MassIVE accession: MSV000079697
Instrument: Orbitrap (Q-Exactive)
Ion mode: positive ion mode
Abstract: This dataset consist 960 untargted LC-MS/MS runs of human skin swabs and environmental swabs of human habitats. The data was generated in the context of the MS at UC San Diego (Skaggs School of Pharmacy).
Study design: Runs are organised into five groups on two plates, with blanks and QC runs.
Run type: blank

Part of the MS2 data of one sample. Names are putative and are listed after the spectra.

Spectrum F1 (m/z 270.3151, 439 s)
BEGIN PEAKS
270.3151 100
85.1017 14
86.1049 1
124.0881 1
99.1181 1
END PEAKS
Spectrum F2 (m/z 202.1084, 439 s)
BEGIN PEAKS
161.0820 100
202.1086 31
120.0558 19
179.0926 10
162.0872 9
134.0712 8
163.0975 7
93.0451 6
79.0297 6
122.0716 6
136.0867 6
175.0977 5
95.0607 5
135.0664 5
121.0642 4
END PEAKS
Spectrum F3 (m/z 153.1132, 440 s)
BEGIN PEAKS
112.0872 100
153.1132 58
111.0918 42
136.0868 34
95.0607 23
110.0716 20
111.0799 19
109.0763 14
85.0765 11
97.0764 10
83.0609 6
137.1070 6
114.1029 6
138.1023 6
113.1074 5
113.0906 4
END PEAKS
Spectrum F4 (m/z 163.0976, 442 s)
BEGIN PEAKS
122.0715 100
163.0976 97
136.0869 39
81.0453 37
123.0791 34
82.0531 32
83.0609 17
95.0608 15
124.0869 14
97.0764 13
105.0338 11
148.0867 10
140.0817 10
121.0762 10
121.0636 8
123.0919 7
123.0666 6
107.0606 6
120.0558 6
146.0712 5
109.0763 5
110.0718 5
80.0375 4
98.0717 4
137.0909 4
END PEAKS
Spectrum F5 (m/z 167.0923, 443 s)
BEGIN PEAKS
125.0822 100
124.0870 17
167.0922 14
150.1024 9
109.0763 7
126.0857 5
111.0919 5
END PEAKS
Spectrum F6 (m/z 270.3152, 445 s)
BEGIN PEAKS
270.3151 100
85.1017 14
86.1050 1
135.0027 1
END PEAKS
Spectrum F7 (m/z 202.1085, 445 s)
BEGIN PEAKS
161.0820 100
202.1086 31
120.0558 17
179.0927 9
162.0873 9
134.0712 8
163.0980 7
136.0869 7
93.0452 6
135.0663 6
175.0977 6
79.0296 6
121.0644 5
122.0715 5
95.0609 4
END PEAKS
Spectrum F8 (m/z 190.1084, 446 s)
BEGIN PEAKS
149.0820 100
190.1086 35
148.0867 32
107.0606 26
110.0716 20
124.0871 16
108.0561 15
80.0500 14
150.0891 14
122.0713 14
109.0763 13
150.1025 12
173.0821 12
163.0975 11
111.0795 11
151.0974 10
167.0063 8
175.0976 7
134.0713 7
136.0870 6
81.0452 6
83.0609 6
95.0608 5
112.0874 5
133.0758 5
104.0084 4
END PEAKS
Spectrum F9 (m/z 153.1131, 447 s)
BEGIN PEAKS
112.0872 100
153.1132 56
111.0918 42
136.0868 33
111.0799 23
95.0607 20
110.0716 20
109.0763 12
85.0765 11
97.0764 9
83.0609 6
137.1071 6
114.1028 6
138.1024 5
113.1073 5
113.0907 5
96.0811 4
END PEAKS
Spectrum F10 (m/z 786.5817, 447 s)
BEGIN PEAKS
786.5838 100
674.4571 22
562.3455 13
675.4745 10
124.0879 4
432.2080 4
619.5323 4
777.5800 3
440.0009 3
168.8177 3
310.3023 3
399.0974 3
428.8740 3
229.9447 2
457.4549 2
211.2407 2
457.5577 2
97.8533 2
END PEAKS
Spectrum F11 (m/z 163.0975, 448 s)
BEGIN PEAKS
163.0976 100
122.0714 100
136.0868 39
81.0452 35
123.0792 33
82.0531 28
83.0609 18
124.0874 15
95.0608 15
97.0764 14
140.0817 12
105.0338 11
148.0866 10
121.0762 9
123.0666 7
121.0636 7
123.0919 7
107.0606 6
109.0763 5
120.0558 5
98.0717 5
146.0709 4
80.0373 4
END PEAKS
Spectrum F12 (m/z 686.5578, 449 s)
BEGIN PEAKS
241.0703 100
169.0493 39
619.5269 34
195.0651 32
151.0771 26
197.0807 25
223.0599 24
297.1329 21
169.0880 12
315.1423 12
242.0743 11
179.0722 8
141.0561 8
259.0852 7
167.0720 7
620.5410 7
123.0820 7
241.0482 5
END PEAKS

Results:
F1 (270.3151): Composition C18H40N+; not identified further. Class: Organonitrogen compounds. Confidence 1.00.
Assigned peaks: 85.1017 C6H13+ (C12H27N lost); 99.1181 C7H15+ (C11H25N lost); 270.3151 precursor
F2 (202.1084): Composition C10H12N5+; not identified further. Confidence 0.99.
Assigned peaks: 79.0297 C4H3N2+ (C6H9N3 lost); 93.0451 C5H5N2+ (C5H7N3 lost); 95.0607 C5H7N2+ (C5H5N3 lost); 120.0558 C6H6N3+ (C4H6N2 lost); 122.0716 C6H8N3+ (C4H4N2 lost); 134.0712 C7H8N3+ (C3H4N2 lost); 135.0664 C6H7N4+ (C4H5N lost); 136.0867 C7H10N3+ (C3H2N2 lost); 161.0820 C8H9N4+ (C2H3N lost); 163.0975 C8H11N4+ (C2HN lost); 175.0977 C9H11N4+ (HCN lost); 202.1086 precursor
F3 (153.1132): Composition C7H13N4+; not identified further.
Assigned peaks: 83.0609 C4H7N2+ (C3H6N2 lost); 85.0765 C4H9N2+ (C3H4N2 lost); 95.0607 C5H7N2+ (C2H6N2 lost); 97.0764 C5H9N2+ (C2H4N2 lost); 109.0763 C6H9N2+ (CH4N2 lost); 110.0716 C5H8N3+ (C2H5N lost); 111.0918 C6H11N2+ (CH2N2 lost); 112.0872 C5H10N3+ (C2H3N lost); 113.1074 C6H13N2+ (CN2 lost); 114.1029 C5H12N3+ (C2HN lost); 136.0868 C7H10N3+ (NH3 lost); 153.1132 precursor
F4 (163.0976): Composition C8H11N4+; not identified further.
Assigned peaks: 81.0453 C4H5N2+ (C4H6N2 lost); 83.0609 C4H7N2+ (C4H4N2 lost); 95.0608 C5H7N2+ (C3H4N2 lost); 97.0764 C5H9N2+ (C3H2N2 lost); 98.0717 C4H8N3+ (C4H3N lost); 107.0606 C6H7N2+ (C2H4N2 lost); 109.0763 C6H9N2+ (C2H2N2 lost); 110.0718 C5H8N3+ (C3H3N lost); 120.0558 C6H6N3+ (C2H5N lost); 121.0762 C7H9N2+ (CH2N2 lost); 122.0715 C6H8N3+ (C2H3N lost); 123.0666 C5H7N4+ (C3H4 lost); 123.0791 C6H9N3+•; 123.0919 C7H11N2+ (CN2 lost); 124.0869 C6H10N3+ (C2HN lost); 136.0869 C7H10N3+ (HCN lost); 146.0712 C8H8N3+ (NH3 lost); 163.0976 precursor
F5 (167.0923): C7H11N4O+; most likely C7H10N4O as [M+H]+. No structure assigned. Class: Organonitrogen compounds.
Candidates for C7H10N4O [M+H]+, with the chance of each: CC(=O)Nc1nc(C)nc(C)n1 (in silico) (0.06); CC(=O)Nc1nnc(C)c(C)n1 (in silico) (0.05); N-[6-(methylamino)pyrimidin-4-yl]acetamide, CNc1cc(NC(C)=O)ncn1 (0.04); something else (0.85)
Assigned peaks: 109.0763 C6H9N2+ (CH2N2O lost); 111.0919 C6H11N2+ (CN2O lost); 124.0870 C6H10N3+ (HNCO lost); 125.0822 C5H9N4+ (C2H2O lost); 167.0922 precursor
F6 (270.3152): Composition C18H40N+; not identified further. Class: Organonitrogen compounds.
Assigned peaks: 85.1017 C6H13+ (C12H27N lost); 270.3151 precursor
F7 (202.1085): Composition C10H12N5+; not identified further.
Assigned peaks: 79.0296 C4H3N2+ (C6H9N3 lost); 93.0452 C5H5N2+ (C5H7N3 lost); 95.0609 C5H7N2+ (C5H5N3 lost); 120.0558 C6H6N3+ (C4H6N2 lost); 122.0715 C6H8N3+ (C4H4N2 lost); 134.0712 C7H8N3+ (C3H4N2 lost); 135.0663 C6H7N4+ (C4H5N lost); 136.0869 C7H10N3+ (C3H2N2 lost); 161.0820 C8H9N4+ (C2H3N lost); 163.0980 C8H11N4+ (C2HN lost); 175.0977 C9H11N4+ (HCN lost); 202.1086 precursor
F8 (190.1084): Composition C9H12N5+; not identified further.
Assigned peaks: 80.0500 C5H6N+ (C4H6N4 lost); 81.0452 C4H5N2+ (C5H7N3 lost); 83.0609 C4H7N2+ (C5H5N3 lost); 95.0608 C5H7N2+ (C4H5N3 lost); 107.0606 C6H7N2+ (C3H5N3 lost); 108.0561 C5H6N3+ (C4H6N2 lost); 109.0763 C6H9N2+ (C3H3N3 lost); 110.0716 C5H8N3+ (C4H4N2 lost); 112.0874 C5H10N3+ (C4H2N2 lost); 122.0713 C6H8N3+ (C3H4N2 lost); 124.0871 C6H10N3+ (C3H2N2 lost); 133.0758 C8H9N2+ (CH3N3 lost); 134.0713 C7H8N3+ (C2H4N2 lost); 136.0870 C7H10N3+ (C2H2N2 lost); 148.0867 C8H10N3+ (CH2N2 lost); 149.0820 C7H9N4+ (C2H3N lost); 150.1025 C8H12N3+ (CN2 lost); 151.0974 C7H11N4+ (C2HN lost); 163.0975 C8H11N4+ (HCN lost); 173.0821 C9H9N4+ (NH3 lost); 190.1086 precursor
F9 (153.1131): Composition C7H13N4+; not identified further. Confidence 1.00.
Assigned peaks: 83.0609 C4H7N2+ (C3H6N2 lost); 85.0765 C4H9N2+ (C3H4N2 lost); 95.0607 C5H7N2+ (C2H6N2 lost); 96.0811 C6H10N+ (CH3N3 lost); 97.0764 C5H9N2+ (C2H4N2 lost); 109.0763 C6H9N2+ (CH4N2 lost); 110.0716 C5H8N3+ (C2H5N lost); 111.0918 C6H11N2+ (CH2N2 lost); 112.0872 C5H10N3+ (C2H3N lost); 113.1073 C6H13N2+ (CN2 lost); 114.1028 C5H12N3+ (C2HN lost); 136.0868 C7H10N3+ (NH3 lost); 153.1132 precursor
F10 (786.5817): Unassigned.
F11 (163.0975): Composition C8H11N4+; not identified further.
Assigned peaks: 81.0452 C4H5N2+ (C4H6N2 lost); 83.0609 C4H7N2+ (C4H4N2 lost); 95.0608 C5H7N2+ (C3H4N2 lost); 97.0764 C5H9N2+ (C3H2N2 lost); 98.0717 C4H8N3+ (C4H3N lost); 107.0606 C6H7N2+ (C2H4N2 lost); 109.0763 C6H9N2+ (C2H2N2 lost); 120.0558 C6H6N3+ (C2H5N lost); 121.0762 C7H9N2+ (CH2N2 lost); 122.0714 C6H8N3+ (C2H3N lost); 123.0666 C5H7N4+ (C3H4 lost); 123.0792 C6H9N3+•; 123.0919 C7H11N2+ (CN2 lost); 124.0874 C6H10N3+ (C2HN lost); 136.0868 C7H10N3+ (HCN lost); 146.0709 C8H8N3+ (NH3 lost); 163.0976 precursor
F12 (686.5578): No confident match or formula.
